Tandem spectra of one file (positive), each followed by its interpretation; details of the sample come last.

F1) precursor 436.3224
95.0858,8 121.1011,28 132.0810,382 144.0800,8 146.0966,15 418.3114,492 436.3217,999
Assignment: Ion C29H42NO2+, likely [M+H]+ of C29H41NO2; structure open. It comes off at 283 s.
Assigned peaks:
  m/z 436.3217 C29H42NO2+ precursor
  m/z 418.3114 C29H40NO+ loss of H2O
  m/z 132.0810 C9H10N+
Ranked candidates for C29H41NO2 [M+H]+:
  CC(=O)C1C(c2ccc(N(C)C)cc2)CC2C3CC=C4CC(O)CCC4(C)C3CCC21C: 0.12
  CN(C)c1ccc(C2CC3(C)C(CCC3(O)C=CCO)C3CCC4=CCCCC4C23)cc1: 0.05
  something else: 0.83

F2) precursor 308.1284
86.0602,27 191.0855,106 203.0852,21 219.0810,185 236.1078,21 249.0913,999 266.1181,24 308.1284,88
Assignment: Neutral formula C19H17NO3 ([M+H]+); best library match N-acetylanonaine, SMILES c12ccccc1CC1c3c(cc4c(c3-2)OCO4)CCN1C(C)=O. Class: Alkaloids and derivatives / Aporphines. It comes off at 277 s.
Assigned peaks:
  m/z 308.1284 C19H18NO3+ precursor
  m/z 266.1181 C17H16NO2+ loss of C2H2O
  m/z 249.0913 C17H13O2+ loss of C2H5NO
  m/z 236.1078 C16H14NO+ loss of C3H4O2
  m/z 219.0810 C16H11O+ loss of C3H7NO2
  m/z 203.0852 C16H11+
  m/z 191.0855 C15H11+

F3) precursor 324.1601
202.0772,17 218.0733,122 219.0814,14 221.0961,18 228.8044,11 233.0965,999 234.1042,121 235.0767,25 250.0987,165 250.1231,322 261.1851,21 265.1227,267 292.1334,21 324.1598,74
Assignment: Ion C20H22NO3+, likely [M+H]+ of C20H21NO3; structure open. It comes off at 270 s.
Assigned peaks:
  m/z 324.1598 C20H22NO3+ precursor
  m/z 265.1227 C18H17O2+ loss of C2H5NO
  m/z 250.1231 C17H16NO+ loss of C3H6O2
  m/z 250.0987 C17H14O2+•
  m/z 234.1042 C17H14O+•
  m/z 233.0965 C17H13O+ loss of C3H9NO2
  m/z 218.0733 C16H10O+•
Ranked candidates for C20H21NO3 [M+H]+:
  N-Acetylnornuciferine, COc1cc2c3c(c1OC)-c1ccccc1CC3N(C(C)=O)CC2: 0.36
  N-[2-(3,4-dimethoxyphenanthren-1-yl)ethyl]acetamide, COc1cc(CCNC(C)=O)c2ccc3ccccc3c2c1OC: 0.04
  something else: 0.60

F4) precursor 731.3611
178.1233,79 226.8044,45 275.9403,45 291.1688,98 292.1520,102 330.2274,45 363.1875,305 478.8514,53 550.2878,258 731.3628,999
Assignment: No confident match or formula. It comes off at 286 s.

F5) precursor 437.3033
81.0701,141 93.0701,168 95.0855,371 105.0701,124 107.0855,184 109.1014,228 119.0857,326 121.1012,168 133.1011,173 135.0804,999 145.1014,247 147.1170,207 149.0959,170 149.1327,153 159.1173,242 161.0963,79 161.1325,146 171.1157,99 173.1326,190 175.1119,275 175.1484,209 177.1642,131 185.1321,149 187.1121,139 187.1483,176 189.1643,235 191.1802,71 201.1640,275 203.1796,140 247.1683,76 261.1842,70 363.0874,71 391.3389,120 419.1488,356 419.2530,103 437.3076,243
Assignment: Composition C29H41O3+; not identified further. It comes off at 307 s.
Assigned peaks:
  m/z 437.3076 C29H41O3+ precursor
  m/z 261.1842 C17H25O2+
  m/z 247.1683 C16H23O2+
  m/z 203.1796 C15H23+
  m/z 201.1640 C15H21+
  m/z 191.1802 C14H23+
  m/z 189.1643 C14H21+
  m/z 187.1483 C14H19+
  m/z 187.1121 C13H15O+
  m/z 185.1321 C14H17+
  m/z 177.1642 C13H21+
  m/z 175.1484 C13H19+
  m/z 175.1119 C12H15O+
  m/z 173.1326 C13H17+
  m/z 161.1325 C12H17+
  m/z 161.0963 C11H13O+
  m/z 159.1173 C12H15+
  m/z 149.1327 C11H17+
  m/z 149.0959 C10H13O+
  m/z 147.1170 C11H15+
  m/z 145.1014 C11H13+
  m/z 135.0804 C9H11O+
  m/z 133.1011 C10H13+
  m/z 119.0857 C9H11+
  m/z 109.1014 C8H13+
  m/z 107.0855 C8H11+
  m/z 105.0701 C8H9+
  m/z 95.0855 C7H11+
  m/z 93.0701 C7H9+
  m/z 81.0701 C6H9+

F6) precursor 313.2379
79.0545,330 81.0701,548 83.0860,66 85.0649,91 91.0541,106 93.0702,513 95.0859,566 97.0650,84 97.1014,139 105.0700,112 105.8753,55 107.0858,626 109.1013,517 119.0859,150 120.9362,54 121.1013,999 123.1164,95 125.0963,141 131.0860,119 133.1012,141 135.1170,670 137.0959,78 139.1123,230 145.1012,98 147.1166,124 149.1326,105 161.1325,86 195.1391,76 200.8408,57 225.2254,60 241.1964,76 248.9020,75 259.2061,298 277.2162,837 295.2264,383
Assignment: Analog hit: FA 18:2;O3 | [M+H-H2O]+ | delta +2.0157 | +H2. That gives C18H33O4+. Probably two more hydrogens (a reduced form); the site is not known. The formula is firmer than the structure. It comes off at 212 s.
Assigned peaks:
  m/z 295.2264 C18H31O3+ loss of H2O
  m/z 277.2162 C18H29O2+ loss of 2 H2O
  m/z 259.2061 C18H27O+ loss of 3 H2O
  m/z 241.1964 C18H25+ loss of H8O4
  m/z 195.1391 C12H19O2+
  m/z 161.1325 C12H17+
  m/z 149.1326 C11H17+
  m/z 147.1166 C11H15+
  m/z 145.1012 C11H13+
  m/z 139.1123 C9H15O+
  m/z 137.0959 C9H13O+
  m/z 135.1170 C10H15+
  m/z 133.1012 C10H13+
  m/z 131.0860 C10H11+
  m/z 125.0963 C8H13O+
  m/z 123.1164 C9H15+
  m/z 119.0859 C9H11+
  m/z 109.1013 C8H13+
  m/z 107.0858 C8H11+
  m/z 105.0700 C8H9+
  m/z 97.1014 C7H13+
  m/z 97.0650 C6H9O+
  m/z 95.0859 C7H11+
  m/z 93.0702 C7H9+
  m/z 91.0541 C7H7+
  m/z 85.0649 C5H9O+
  m/z 83.0860 C6H11+
  m/z 81.0701 C6H9+
  m/z 79.0545 C6H7+

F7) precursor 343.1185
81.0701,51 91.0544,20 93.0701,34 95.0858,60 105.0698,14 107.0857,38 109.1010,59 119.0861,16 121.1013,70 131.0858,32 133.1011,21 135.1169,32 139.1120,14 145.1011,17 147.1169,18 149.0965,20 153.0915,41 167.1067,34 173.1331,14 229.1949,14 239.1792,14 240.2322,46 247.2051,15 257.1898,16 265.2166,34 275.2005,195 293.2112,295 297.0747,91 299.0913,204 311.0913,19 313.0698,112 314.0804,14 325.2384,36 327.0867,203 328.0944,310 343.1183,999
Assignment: Ion C19H19O6+, likely [M+H]+ of C19H18O6; structure open. Class: Flavonoids. It comes off at 256 s.
Assigned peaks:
  m/z 343.1183 C19H19O6+ precursor
  m/z 328.0944 C18H16O6+•
  m/z 327.0867 C18H15O6+ loss of CH4
  m/z 313.0698 C17H13O6+ loss of C2H6
  m/z 311.0913 C18H15O5+ loss of CH4O
  m/z 299.0913 C17H15O5+ loss of C2H4O
  m/z 297.0747 C17H13O5+ loss of C2H6O
  m/z 153.0915 C9H13O2+
  m/z 149.0965 C10H13O+
  m/z 147.1169 C11H15+
  m/z 145.1011 C11H13+
  m/z 133.1011 C10H13+
  m/z 131.0858 C10H11+
  m/z 119.0861 C9H11+
  m/z 109.1010 C8H13+
  m/z 107.0857 C8H11+
  m/z 105.0698 C8H9+
  m/z 95.0858 C7H11+
  m/z 93.0701 C7H9+
  m/z 91.0544 C7H7+
  m/z 81.0701 C6H9+

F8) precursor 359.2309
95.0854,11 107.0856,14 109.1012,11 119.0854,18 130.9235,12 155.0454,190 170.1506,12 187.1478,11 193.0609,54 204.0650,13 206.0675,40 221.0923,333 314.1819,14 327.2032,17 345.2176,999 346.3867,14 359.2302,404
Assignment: Not annotated. It comes off at 297 s.

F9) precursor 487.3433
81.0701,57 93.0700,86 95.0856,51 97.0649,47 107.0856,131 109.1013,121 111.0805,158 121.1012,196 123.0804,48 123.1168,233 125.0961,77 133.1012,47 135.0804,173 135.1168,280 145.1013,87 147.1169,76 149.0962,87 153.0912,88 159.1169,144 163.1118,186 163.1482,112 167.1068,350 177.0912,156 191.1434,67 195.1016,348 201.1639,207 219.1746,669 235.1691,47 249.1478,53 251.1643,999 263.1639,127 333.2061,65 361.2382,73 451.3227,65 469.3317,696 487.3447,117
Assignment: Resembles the [M+H-H2O]+ spectrum of Asiatic Acid (CC1CCC2(C(=O)O)CCC3(C)C(=CCC4C5(C)CC(O)C(O)C(C)(CO)C5CCC43C)C2C1C, m/z 471.3469); the precursor differs by +O. Ion formula C30H47O5+. Suggests an extra oxygen (hydroxylated or oxidized form). The scaffold is a hypothesis. It comes off at 302 s.
Assigned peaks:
  m/z 487.3447 C30H47O5+ precursor
  m/z 469.3317 C30H45O4+ loss of H2O
  m/z 263.1639 C16H23O3+
  m/z 251.1643 C15H23O3+
  m/z 249.1478 C15H21O3+
  m/z 235.1691 C15H23O2+
  m/z 219.1746 C15H23O+
  m/z 201.1639 C15H21+
  m/z 195.1016 C11H15O3+
  m/z 177.0912 C11H13O2+
  m/z 167.1068 C10H15O2+
  m/z 163.1118 C11H15O+
  m/z 159.1169 C12H15+
  m/z 153.0912 C9H13O2+
  m/z 149.0962 C10H13O+
  m/z 147.1169 C11H15+
  m/z 145.1013 C11H13+
  m/z 135.1168 C10H15+
  m/z 135.0804 C9H11O+
  m/z 133.1012 C10H13+
  m/z 125.0961 C8H13O+
  m/z 123.1168 C9H15+
  m/z 123.0804 C8H11O+
  m/z 111.0805 C7H11O+
  m/z 109.1013 C8H13+
  m/z 107.0856 C8H11+
  m/z 97.0649 C6H9O+
  m/z 95.0856 C7H11+
  m/z 93.0700 C7H9+
  m/z 81.0701 C6H9+

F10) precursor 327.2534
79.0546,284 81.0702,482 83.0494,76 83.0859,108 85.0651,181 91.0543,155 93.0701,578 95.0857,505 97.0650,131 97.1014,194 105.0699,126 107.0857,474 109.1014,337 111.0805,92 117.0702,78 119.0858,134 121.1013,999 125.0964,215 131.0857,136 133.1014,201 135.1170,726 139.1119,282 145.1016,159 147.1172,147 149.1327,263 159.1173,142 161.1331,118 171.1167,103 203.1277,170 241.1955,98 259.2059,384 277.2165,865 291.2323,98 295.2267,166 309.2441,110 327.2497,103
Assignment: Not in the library, but it fragments like FA 18:1;O2 offset by +12.0000 = +C. Formula C19H34O4, [M+H]+. The scaffold is a hypothesis. It comes off at 250 s.
Assigned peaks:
  m/z 327.2497 C19H35O4+ precursor
  m/z 291.2323 C19H31O2+ loss of 2 H2O
  m/z 171.1167 C13H15+
  m/z 161.1331 C12H17+
  m/z 159.1173 C12H15+
  m/z 149.1327 C11H17+
  m/z 147.1172 C11H15+
  m/z 145.1016 C11H13+
  m/z 139.1119 C9H15O+
  m/z 135.1170 C10H15+
  m/z 133.1014 C10H13+
  m/z 131.0857 C10H11+
  m/z 125.0964 C8H13O+
  m/z 119.0858 C9H11+
  m/z 117.0702 C9H9+
  m/z 111.0805 C7H11O+
  m/z 109.1014 C8H13+
  m/z 107.0857 C8H11+
  m/z 105.0699 C8H9+
  m/z 97.1014 C7H13+
  m/z 97.0650 C6H9O+
  m/z 95.0857 C7H11+
  m/z 93.0701 C7H9+
  m/z 91.0543 C7H7+
  m/z 85.0651 C5H9O+
  m/z 83.0859 C6H11+
  m/z 83.0494 C5H7O+
  m/z 81.0702 C6H9+
  m/z 79.0546 C6H7+

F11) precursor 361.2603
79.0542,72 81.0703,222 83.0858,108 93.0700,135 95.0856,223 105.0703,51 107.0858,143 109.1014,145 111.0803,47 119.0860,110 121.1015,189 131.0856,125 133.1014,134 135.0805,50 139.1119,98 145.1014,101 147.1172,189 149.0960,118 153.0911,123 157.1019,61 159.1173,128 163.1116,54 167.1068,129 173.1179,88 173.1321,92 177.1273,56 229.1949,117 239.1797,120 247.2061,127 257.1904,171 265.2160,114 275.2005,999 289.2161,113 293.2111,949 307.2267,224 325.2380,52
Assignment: Ion C19H37O6+, likely [M+H]+ of C19H36O6; structure open. Class: Fatty Acyls. It comes off at 257 s.
Assigned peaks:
  m/z 325.2380 C19H33O4+ loss of 2 H2O
  m/z 307.2267 C19H31O3+ loss of 3 H2O
  m/z 293.2111 C18H29O3+ loss of CH8O3
  m/z 289.2161 C19H29O2+ loss of H8O4
  m/z 275.2005 C18H27O2+ loss of CH10O4
  m/z 265.2160 C17H29O2+ loss of C2H8O4
  m/z 257.1904 C18H25O+
  m/z 247.2061 C17H27O+
  m/z 229.1949 C17H25+
  m/z 177.1273 C12H17O+
  m/z 173.1321 C13H17+
  m/z 173.1179 C9H17O3+
  m/z 167.1068 C10H15O2+
  m/z 163.1116 C11H15O+
  m/z 159.1173 C12H15+
  m/z 157.1019 C12H13+
  m/z 153.0911 C9H13O2+
  m/z 149.0960 C10H13O+
  m/z 147.1172 C11H15+
  m/z 145.1014 C11H13+
  m/z 139.1119 C9H15O+
  m/z 135.0805 C9H11O+
  m/z 133.1014 C10H13+
  m/z 131.0856 C10H11+
  m/z 119.0860 C9H11+
  m/z 111.0803 C7H11O+
  m/z 109.1014 C8H13+
  m/z 107.0858 C8H11+
  m/z 105.0703 C8H9+
  m/z 95.0856 C7H11+
  m/z 93.0700 C7H9+
  m/z 83.0858 C6H11+
  m/z 81.0703 C6H9+
  m/z 79.0542 C6H7+

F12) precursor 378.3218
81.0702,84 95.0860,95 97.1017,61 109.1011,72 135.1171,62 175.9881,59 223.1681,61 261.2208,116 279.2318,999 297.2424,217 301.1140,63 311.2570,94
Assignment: Composition C20H44NO5+; not identified further. Class: Fatty Acyls. It comes off at 262 s.
Assigned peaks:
  m/z 311.2570 C19H35O3+ loss of CH9NO2
  m/z 297.2424 C18H33O3+ loss of C2H11NO2
  m/z 279.2318 C18H31O2+ loss of C2H13NO3
  m/z 261.2208 C18H29O+
  m/z 135.1171 C10H15+
  m/z 109.1011 C8H13+
  m/z 97.1017 C7H13+
  m/z 95.0860 C7H11+
  m/z 81.0702 C6H9+

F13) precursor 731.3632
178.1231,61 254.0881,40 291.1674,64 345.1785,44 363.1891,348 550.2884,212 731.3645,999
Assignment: No annotation. It comes off at 282 s.

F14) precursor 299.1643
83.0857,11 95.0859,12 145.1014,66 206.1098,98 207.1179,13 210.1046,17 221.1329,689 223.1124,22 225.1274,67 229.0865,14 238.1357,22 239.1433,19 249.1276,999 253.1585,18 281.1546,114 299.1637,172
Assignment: Composition C19H23O3+; not identified further. It comes off at 272 s.
Assigned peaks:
  m/z 299.1637 C19H23O3+ precursor
  m/z 281.1546 C19H21O2+ loss of H2O
  m/z 249.1276 C18H17O+ loss of CH6O2
  m/z 225.1274 C16H17O+ loss of C3H6O2
  m/z 221.1329 C17H17+ loss of C2H6O3
  m/z 145.1014 C11H13+

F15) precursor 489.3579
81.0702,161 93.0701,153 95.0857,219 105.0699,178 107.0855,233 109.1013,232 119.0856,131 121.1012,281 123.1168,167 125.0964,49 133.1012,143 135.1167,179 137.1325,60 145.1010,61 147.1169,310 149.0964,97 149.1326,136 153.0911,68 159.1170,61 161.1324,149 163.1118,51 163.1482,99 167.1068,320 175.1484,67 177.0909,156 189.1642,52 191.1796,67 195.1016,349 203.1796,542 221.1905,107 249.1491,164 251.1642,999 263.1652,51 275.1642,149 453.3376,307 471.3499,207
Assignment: Composition C30H49O5+; not identified further. It comes off at 305 s.
Assigned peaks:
  m/z 471.3499 C30H47O4+ loss of H2O
  m/z 453.3376 C30H45O3+ loss of 2 H2O
  m/z 275.1642 C17H23O3+
  m/z 263.1652 C16H23O3+
  m/z 251.1642 C15H23O3+
  m/z 249.1491 C15H21O3+
  m/z 221.1905 C15H25O+
  m/z 203.1796 C15H23+
  m/z 195.1016 C11H15O3+
  m/z 191.1796 C14H23+
  m/z 189.1642 C14H21+
  m/z 177.0909 C11H13O2+
  m/z 175.1484 C13H19+
  m/z 167.1068 C10H15O2+
  m/z 163.1482 C12H19+
  m/z 163.1118 C11H15O+
  m/z 161.1324 C12H17+
  m/z 159.1170 C12H15+
  m/z 153.0911 C9H13O2+
  m/z 149.1326 C11H17+
  m/z 149.0964 C10H13O+
  m/z 147.1169 C11H15+
  m/z 145.1010 C11H13+
  m/z 137.1325 C10H17+
  m/z 135.1167 C10H15+
  m/z 133.1012 C10H13+
  m/z 125.0964 C8H13O+
  m/z 123.1168 C9H15+
  m/z 119.0856 C9H11+
  m/z 109.1013 C8H13+
  m/z 107.0855 C8H11+
  m/z 105.0699 C8H9+
  m/z 95.0857 C7H11+
  m/z 93.0701 C7H9+
  m/z 81.0702 C6H9+

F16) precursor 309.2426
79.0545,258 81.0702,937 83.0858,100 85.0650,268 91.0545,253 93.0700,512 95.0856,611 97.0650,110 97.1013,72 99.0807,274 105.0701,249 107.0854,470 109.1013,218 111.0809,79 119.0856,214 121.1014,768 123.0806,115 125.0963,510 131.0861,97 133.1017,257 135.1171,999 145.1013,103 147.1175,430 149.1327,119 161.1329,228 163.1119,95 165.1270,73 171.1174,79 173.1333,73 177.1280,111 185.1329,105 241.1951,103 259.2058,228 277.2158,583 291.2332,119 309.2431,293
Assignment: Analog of FA 20:3; mass difference +1.9793, +O -CH2. Formula C19H32O3, [M+H]+. The link is tentative. It comes off at 250 s.
Assigned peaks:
  m/z 309.2431 C19H33O3+ precursor
  m/z 291.2332 C19H31O2+ loss of H2O
  m/z 177.1280 C12H17O+
  m/z 165.1270 C11H17O+
  m/z 163.1119 C11H15O+
  m/z 161.1329 C12H17+
  m/z 149.1327 C11H17+
  m/z 147.1175 C11H15+
  m/z 145.1013 C11H13+
  m/z 135.1171 C10H15+
  m/z 133.1017 C10H13+
  m/z 131.0861 C10H11+
  m/z 125.0963 C8H13O+
  m/z 123.0806 C8H11O+
  m/z 119.0856 C9H11+
  m/z 111.0809 C7H11O+
  m/z 109.1013 C8H13+
  m/z 107.0854 C8H11+
  m/z 105.0701 C8H9+
  m/z 99.0807 C6H11O+
  m/z 97.1013 C7H13+
  m/z 97.0650 C6H9O+
  m/z 95.0856 C7H11+
  m/z 93.0700 C7H9+
  m/z 91.0545 C7H7+
  m/z 85.0650 C5H9O+
  m/z 83.0858 C6H11+
  m/z 81.0702 C6H9+
  m/z 79.0545 C6H7+

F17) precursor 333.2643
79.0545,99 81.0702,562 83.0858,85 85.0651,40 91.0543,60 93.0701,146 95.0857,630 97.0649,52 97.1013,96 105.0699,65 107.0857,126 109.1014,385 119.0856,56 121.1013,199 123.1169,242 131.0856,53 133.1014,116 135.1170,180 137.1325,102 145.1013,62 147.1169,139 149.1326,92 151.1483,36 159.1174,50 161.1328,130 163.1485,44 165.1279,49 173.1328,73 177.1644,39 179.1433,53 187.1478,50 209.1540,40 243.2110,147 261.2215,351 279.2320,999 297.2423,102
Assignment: Ion C18H37O5+, likely [M+H]+ of C18H36O5; structure open. Class: Fatty Acyls. It comes off at 222 s.
Assigned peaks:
  m/z 297.2423 C18H33O3+ loss of 2 H2O
  m/z 279.2320 C18H31O2+ loss of 3 H2O
  m/z 261.2215 C18H29O+ loss of H8O4
  m/z 243.2110 C18H27+ loss of H10O5
  m/z 179.1433 C12H19O+
  m/z 173.1328 C13H17+
  m/z 165.1279 C11H17O+
  m/z 163.1485 C12H19+
  m/z 161.1328 C12H17+
  m/z 159.1174 C12H15+
  m/z 149.1326 C11H17+
  m/z 147.1169 C11H15+
  m/z 145.1013 C11H13+
  m/z 137.1325 C10H17+
  m/z 135.1170 C10H15+
  m/z 133.1014 C10H13+
  m/z 131.0856 C10H11+
  m/z 123.1169 C9H15+
  m/z 119.0856 C9H11+
  m/z 109.1014 C8H13+
  m/z 107.0857 C8H11+
  m/z 105.0699 C8H9+
  m/z 97.1013 C7H13+
  m/z 97.0649 C6H9O+
  m/z 95.0857 C7H11+
  m/z 93.0701 C7H9+
  m/z 91.0543 C7H7+
  m/z 85.0651 C5H9O+
  m/z 83.0858 C6H11+
  m/z 81.0702 C6H9+
  m/z 79.0545 C6H7+

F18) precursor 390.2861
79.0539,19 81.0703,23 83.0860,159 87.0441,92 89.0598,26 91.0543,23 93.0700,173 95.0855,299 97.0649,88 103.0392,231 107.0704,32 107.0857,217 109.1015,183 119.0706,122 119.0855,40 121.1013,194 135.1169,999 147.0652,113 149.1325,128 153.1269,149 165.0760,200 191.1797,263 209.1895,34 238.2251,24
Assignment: Ion C20H40NO6+, likely [M+NH4]+ of C20H36O6; structure open. It comes off at 292 s.
Assigned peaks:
  m/z 191.1797 C14H23+
  m/z 165.0760 C6H13O5+
  m/z 153.1269 C10H17O+
  m/z 149.1325 C11H17+
  m/z 147.0652 C6H11O4+
  m/z 135.1169 C10H15+
  m/z 119.0855 C9H11+
  m/z 119.0706 C5H11O3+
  m/z 109.1015 C8H13+
  m/z 107.0857 C8H11+
  m/z 103.0392 C4H7O3+
  m/z 97.0649 C6H9O+
  m/z 95.0855 C7H11+
  m/z 93.0700 C7H9+
  m/z 87.0441 C4H7O2+
  m/z 83.0860 C6H11+

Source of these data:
Organisms in the study include: Pseudomonas, Bacillus, Melon
Mass spectrometer: Q Exactive
This injection: treatment: Pseudomonas 1606; material: soil
Project: bacterized plants
Accession: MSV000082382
